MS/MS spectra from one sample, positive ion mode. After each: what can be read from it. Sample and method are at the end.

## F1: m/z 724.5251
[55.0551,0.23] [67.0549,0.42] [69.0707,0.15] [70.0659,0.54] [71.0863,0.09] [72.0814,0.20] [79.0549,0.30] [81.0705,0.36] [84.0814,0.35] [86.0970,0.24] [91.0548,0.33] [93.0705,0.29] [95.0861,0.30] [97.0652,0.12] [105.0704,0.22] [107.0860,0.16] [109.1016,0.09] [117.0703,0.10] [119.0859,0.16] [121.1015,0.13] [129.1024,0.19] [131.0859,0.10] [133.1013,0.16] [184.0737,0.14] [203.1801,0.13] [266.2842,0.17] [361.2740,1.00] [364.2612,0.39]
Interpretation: Ion formula C41H75NO7P+; adduct and structure open. Elutes at 346 s.
Assigned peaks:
- 55.0551 C4H7+
- 67.0549 C5H7+
- 69.0707 C5H9+
- 70.0659 C4H8N+
- 71.0863 C5H11+
- 72.0814 C4H10N+
- 79.0549 C6H7+
- 81.0705 C6H9+
- 84.0814 C5H10N+
- 86.0970 C5H12N+
- 91.0548 C7H7+
- 93.0705 C7H9+
- 95.0861 C7H11+
- 97.0652 C6H9O+
- 105.0704 C8H9+
- 107.0860 C8H11+
- 109.1016 C8H13+
- 117.0703 C9H9+
- 119.0859 C9H11+
- 121.1015 C9H13+
- 131.0859 C10H11+
- 133.1013 C10H13+
- 184.0737 C5H15NO4P+
- 203.1801 C15H23+
- 361.2740 C23H37O3+
- 364.2612 C18H39NO4P+

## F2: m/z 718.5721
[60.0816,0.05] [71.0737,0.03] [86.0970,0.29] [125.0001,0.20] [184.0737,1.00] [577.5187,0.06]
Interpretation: Lipid: PC O-32:1 (C40H80NO7P, [M+H]+). Elutes at 344 s.
Assigned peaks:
- 60.0816 C3H10N+
- 86.0970 C5H12N+
- 125.0001 C2H6O4P+
- 184.0737 C5H15NO4P+

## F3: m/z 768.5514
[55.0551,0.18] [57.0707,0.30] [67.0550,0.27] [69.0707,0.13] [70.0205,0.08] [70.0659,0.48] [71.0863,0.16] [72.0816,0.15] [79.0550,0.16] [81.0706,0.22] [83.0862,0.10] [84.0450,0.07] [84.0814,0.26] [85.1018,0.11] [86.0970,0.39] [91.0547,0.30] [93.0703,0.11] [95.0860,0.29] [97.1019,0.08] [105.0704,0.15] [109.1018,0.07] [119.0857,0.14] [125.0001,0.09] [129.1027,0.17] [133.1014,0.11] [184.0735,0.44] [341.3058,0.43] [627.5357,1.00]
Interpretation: Ion formula C43H79NO8P+; adduct and structure open. Elutes at 348 s.
Assigned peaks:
- 55.0551 C4H7+
- 57.0707 C4H9+
- 67.0550 C5H7+
- 69.0707 C5H9+
- 70.0659 C4H8N+
- 71.0863 C5H11+
- 72.0816 C4H10N+
- 79.0550 C6H7+
- 81.0706 C6H9+
- 83.0862 C6H11+
- 84.0450 C4H6NO+
- 84.0814 C5H10N+
- 85.1018 C6H13+
- 86.0970 C5H12N+
- 91.0547 C7H7+
- 93.0703 C7H9+
- 95.0860 C7H11+
- 97.1019 C7H13+
- 105.0704 C8H9+
- 109.1018 C8H13+
- 119.0857 C9H11+
- 125.0001 C2H6O4P+
- 133.1014 C10H13+
- 184.0735 C5H15NO4P+
- 341.3058 C21H41O3+
- 627.5357 C41H71O4+ (C2H8NO4P lost)

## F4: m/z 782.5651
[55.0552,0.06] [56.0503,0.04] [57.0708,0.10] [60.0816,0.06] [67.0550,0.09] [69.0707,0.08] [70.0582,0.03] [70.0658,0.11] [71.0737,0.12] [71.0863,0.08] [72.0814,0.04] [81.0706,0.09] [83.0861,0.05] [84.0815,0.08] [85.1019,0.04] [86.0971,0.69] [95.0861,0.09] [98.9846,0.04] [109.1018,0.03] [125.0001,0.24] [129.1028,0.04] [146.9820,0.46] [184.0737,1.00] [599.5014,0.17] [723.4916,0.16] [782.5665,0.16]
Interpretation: Ion formula C42H82NNaO8P+; adduct and structure open. Elutes at 345 s.
Assigned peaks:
- 55.0552 C4H7+
- 56.0503 C3H6N+
- 57.0708 C4H9+
- 60.0816 C3H10N+
- 67.0550 C5H7+
- 69.0707 C5H9+
- 70.0658 C4H8N+
- 71.0863 C5H11+
- 72.0814 C4H10N+
- 81.0706 C6H9+
- 83.0861 C6H11+
- 84.0815 C5H10N+
- 86.0971 C5H12N+
- 95.0861 C7H11+
- 146.9820 C2H5NaO4P+
- 599.5014 C37H68NaO4+ (C5H14NO4P lost)
- 782.5665 C42H82NNaO8P+ precursor

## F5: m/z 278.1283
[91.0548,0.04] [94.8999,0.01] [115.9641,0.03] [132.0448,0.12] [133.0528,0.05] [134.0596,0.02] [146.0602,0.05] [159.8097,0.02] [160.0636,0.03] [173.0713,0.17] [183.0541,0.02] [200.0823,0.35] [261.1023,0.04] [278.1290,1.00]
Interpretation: [M+H]+ of C17H15N3O. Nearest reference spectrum Coelenteramine, Nc1ncc(-c2ccc(O)cc2)nc1Cc1ccccc1; the fit is partial, so an isomer is as likely. Elutes at 346 s.
Assigned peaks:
- 132.0448 C8H6NO+ (C9H10N2 lost)
- 146.0602 C9H8NO+ (C8H8N2 lost)
- 173.0713 C10H9N2O+ (C7H7N lost)
- 200.0823 C11H10N3O+ (C6H6 lost)
- 261.1023 C17H13N2O+ (NH3 lost)
- 278.1290 C17H16N3O+ precursor

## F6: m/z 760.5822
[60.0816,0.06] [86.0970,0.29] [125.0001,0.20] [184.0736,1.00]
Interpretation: PC 34:1, C42H82NO8P, [M+H]+; phosphatidylcholine by its class-specific fragments. Elutes at 345 s.
Assigned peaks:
- 60.0816 C3H10N+
- 86.0970 C5H12N+
- 125.0001 C2H6O4P+
- 184.0736 C5H15NO4P+

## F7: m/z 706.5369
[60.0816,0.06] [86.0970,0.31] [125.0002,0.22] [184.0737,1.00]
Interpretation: Level 3: PC 30:0 | C38H76NO8P | [M+H]+. Elutes at 344 s.
Assigned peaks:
- 60.0816 C3H10N+
- 86.0970 C5H12N+
- 125.0002 C2H6O4P+
- 184.0737 C5H15NO4P+

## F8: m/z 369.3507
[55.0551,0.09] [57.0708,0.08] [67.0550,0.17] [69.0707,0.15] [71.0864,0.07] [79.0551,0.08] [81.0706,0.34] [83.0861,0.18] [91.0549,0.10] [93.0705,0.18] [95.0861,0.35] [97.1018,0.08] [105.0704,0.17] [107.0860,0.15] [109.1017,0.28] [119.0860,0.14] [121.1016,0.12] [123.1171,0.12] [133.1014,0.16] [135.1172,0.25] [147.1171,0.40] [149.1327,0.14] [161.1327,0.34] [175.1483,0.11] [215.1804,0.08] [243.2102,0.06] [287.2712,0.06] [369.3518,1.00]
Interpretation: Ion formula C27H45+; adduct and structure open. Class: Steroids and steroid derivatives. Elutes at 346 s.
Assigned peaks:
- 55.0551 C4H7+
- 57.0708 C4H9+
- 67.0550 C5H7+
- 69.0707 C5H9+
- 71.0864 C5H11+
- 79.0551 C6H7+
- 81.0706 C6H9+
- 83.0861 C6H11+
- 91.0549 C7H7+
- 93.0705 C7H9+
- 95.0861 C7H11+
- 97.1018 C7H13+
- 105.0704 C8H9+
- 107.0860 C8H11+
- 109.1017 C8H13+
- 119.0860 C9H11+
- 121.1016 C9H13+
- 123.1171 C9H15+
- 133.1014 C10H13+
- 135.1172 C10H15+
- 147.1171 C11H15+
- 149.1327 C11H17+
- 161.1327 C12H17+
- 175.1483 C13H19+ (C14H26 lost)
- 215.1804 C16H23+ (C11H22 lost)
- 369.3518 C27H45+ precursor

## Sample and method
Species: Mus musculus
MS platform: Q Exactive Plus
Preparation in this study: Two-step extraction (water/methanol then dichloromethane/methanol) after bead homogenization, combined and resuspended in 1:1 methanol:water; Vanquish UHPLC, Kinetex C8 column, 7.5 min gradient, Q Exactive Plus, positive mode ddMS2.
Run details: method: C8 reverse phase, positive polarity, ddMS2, Q Exactive Plus; treatment: uninfected control; health: healthy; extract: methanol-water then dichloromethane-methanol; latitude and longitude as deposited: 35.19 N, 97.44 W; material: lung tissue
Dataset: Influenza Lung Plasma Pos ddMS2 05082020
